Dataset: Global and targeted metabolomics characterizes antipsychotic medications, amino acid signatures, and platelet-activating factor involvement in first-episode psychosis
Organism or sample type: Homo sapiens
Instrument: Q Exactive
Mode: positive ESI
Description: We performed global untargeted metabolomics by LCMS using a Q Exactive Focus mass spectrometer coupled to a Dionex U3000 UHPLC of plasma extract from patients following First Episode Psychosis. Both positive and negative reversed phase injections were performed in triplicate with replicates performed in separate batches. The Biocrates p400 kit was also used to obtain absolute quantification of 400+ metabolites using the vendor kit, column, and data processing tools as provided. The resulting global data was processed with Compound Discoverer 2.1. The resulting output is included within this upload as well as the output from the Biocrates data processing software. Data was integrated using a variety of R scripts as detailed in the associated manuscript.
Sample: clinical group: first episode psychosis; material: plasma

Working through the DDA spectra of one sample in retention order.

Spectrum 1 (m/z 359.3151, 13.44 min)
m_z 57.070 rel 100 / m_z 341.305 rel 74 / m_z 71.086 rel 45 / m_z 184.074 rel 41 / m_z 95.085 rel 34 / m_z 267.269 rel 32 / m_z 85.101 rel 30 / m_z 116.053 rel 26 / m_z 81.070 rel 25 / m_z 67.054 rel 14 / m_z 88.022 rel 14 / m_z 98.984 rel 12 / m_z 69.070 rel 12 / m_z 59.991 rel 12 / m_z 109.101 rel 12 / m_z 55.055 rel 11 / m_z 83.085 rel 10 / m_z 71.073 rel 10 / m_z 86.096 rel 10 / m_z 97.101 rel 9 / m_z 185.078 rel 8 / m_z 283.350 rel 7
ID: Formula only (level 4): C21H42O4, [M+H]+.
Assigned peaks: 55.055 = C4H7+; 57.070 = C4H9+; 67.054 = C5H7+; 69.070 = C5H9+; 71.086 = C5H11+; 81.070 = C6H9+; 83.085 = C6H11+; 85.101 = C6H13+; 95.085 = C7H11+; 97.101 = C7H13+; 109.101 = C8H13+; 267.269 = C18H35O+; 341.305 = C21H41O3+

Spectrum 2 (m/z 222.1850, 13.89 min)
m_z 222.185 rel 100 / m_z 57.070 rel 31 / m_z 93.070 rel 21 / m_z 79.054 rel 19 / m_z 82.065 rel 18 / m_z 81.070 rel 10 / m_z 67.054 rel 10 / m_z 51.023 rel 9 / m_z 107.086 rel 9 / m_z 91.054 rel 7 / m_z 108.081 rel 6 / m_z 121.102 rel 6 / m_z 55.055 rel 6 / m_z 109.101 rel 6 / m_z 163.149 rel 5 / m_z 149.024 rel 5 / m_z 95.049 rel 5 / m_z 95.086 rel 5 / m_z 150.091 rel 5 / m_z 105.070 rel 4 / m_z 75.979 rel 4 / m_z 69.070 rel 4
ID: Ion formula C14H24NO+; adduct and structure open. (p = 1.00).
Assigned peaks: 51.023 = C4H3+; 55.055 = C4H7+; 57.070 = C4H9+; 67.054 = C5H7+; 69.070 = C5H9+; 79.054 = C6H7+; 81.070 = C6H9+; 82.065 = C5H8N+; 91.054 = C7H7+; 93.070 = C7H9+; 95.049 = C6H7O+; 95.086 = C7H11+; 105.070 = C8H9+; 107.086 = C8H11+; 108.081 = C7H10N+; 109.101 = C8H13+; 121.102 = C9H13+; 150.091 = C9H12NO+; 163.149 = C12H19+; 222.185 = C14H24NO+ precursor

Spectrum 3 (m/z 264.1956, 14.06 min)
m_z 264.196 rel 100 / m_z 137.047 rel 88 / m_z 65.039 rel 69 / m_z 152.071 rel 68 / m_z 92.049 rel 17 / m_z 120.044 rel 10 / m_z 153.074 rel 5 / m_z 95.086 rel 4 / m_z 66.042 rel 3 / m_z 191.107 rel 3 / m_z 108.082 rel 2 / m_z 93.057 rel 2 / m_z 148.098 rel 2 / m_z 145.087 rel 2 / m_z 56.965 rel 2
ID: Ion formula C16H26NO2+; adduct and structure open. Likely class: Benzene and substituted derivatives. (p = 1.00).
Assigned peaks: 65.039 = C5H5+; 92.049 = C6H6N+; 95.086 = C7H11+; 120.044 = C7H6NO+; 137.047 = C7H7NO2+•; 152.071 = C8H10NO2+; 264.196 = C16H26NO2+ precursor

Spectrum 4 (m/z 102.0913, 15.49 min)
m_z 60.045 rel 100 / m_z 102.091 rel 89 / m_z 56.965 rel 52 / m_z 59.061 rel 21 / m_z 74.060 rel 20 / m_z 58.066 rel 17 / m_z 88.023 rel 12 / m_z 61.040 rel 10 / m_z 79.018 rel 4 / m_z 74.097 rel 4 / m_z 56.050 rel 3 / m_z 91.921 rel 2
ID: Ion formula C5H12NO+; adduct and structure open. (p = 0.99).
Assigned peaks: 58.066 = C3H8N+; 60.045 = C2H6NO+; 74.060 = C3H8NO+; 74.097 = C4H12N+; 102.091 = C5H12NO+ precursor
